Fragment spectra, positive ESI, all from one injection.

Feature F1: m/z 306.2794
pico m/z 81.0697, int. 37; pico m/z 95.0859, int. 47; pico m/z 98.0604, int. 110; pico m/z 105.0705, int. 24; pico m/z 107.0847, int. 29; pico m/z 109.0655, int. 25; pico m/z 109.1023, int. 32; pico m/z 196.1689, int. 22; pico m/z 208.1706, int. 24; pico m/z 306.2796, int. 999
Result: The ion is C20H36NO+. RT = 369 s.
Structure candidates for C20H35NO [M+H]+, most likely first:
- Euglenophycin, CCCC=CCCC=CC=CC1CCCC(CCCCO)N1, p=0.08
- none of these, p=0.92
Peaks:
- 81.0697 = C6H9+
- 95.0859 = C7H11+
- 98.0604 = C5H8NO+
- 105.0705 = C8H9+
- 109.0655 = C7H9O+
- 109.1023 = C8H13+
- 208.1706 = C13H22NO+ loss of C7H14
- 306.2796 = C20H36NO+ precursor

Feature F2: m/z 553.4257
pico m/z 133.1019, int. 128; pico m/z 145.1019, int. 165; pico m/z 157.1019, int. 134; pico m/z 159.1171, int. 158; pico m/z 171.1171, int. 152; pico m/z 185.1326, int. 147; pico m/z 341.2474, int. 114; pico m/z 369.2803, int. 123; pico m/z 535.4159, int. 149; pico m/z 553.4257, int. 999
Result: Ion formula probably C36H57O4+. RT = 372 s.
Peaks:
- 133.1019 = C10H13+
- 145.1019 = C11H13+
- 157.1019 = C12H13+
- 159.1171 = C12H15+
- 171.1171 = C13H15+
- 185.1326 = C14H17+
- 341.2474 = C23H33O2+
- 369.2803 = C25H37O2+
- 535.4159 = C36H55O3+ loss of H2O
- 553.4257 = C36H57O4+ precursor

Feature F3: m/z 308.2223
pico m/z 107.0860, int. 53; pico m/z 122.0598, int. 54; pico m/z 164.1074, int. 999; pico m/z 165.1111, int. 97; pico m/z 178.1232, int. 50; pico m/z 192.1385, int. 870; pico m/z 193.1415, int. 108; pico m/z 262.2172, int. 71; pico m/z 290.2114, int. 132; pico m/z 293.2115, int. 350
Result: Ion C18H30NO3+, likely [M+H]+ of C18H29NO3; structure open. RT = 376 s.
Structure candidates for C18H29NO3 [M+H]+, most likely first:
- CCCCCc1ccc(C(=O)CCCCCCCC(=O)O)[nH]1 (in silico), p=0.15
- none of these, p=0.85
Peaks:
- 107.0860 = C8H11+
- 122.0598 = C7H8NO+
- 164.1074 = C10H14NO+
- 178.1232 = C11H16NO+
- 192.1385 = C12H18NO+
- 262.2172 = C17H28NO+ loss of CH2O2
- 290.2114 = C18H28NO2+ loss of H2O

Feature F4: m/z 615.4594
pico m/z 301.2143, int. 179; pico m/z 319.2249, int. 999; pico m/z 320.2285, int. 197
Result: The ion is C36H64NaO6+. Likely class: Fatty Acyls. RT = 390 s.
Peaks:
- 301.2143 = C18H30NaO2+
- 319.2249 = C18H32NaO3+

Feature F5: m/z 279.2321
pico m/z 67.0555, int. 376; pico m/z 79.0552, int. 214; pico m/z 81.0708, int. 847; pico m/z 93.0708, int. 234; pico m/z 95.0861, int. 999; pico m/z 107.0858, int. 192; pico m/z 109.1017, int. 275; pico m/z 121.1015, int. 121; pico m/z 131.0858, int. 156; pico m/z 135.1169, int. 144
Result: The ion is C18H31O2+. RT = 391 s.
Peaks:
- 79.0552 = C6H7+
- 81.0708 = C6H9+
- 93.0708 = C7H9+
- 95.0861 = C7H11+
- 107.0858 = C8H11+
- 109.1017 = C8H13+
- 121.1015 = C9H13+
- 131.0858 = C10H11+
- 135.1169 = C10H15+

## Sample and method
Species named by the depositors: Rhinoceros
Instrument: maXis
Preparation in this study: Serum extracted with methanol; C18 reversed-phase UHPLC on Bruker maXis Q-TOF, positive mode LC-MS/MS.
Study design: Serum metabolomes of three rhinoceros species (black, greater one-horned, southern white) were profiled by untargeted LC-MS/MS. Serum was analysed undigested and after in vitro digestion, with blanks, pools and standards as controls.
Study: SD Zoo - Rhino serum - 2020
Tags: Rhino, serum metabolome
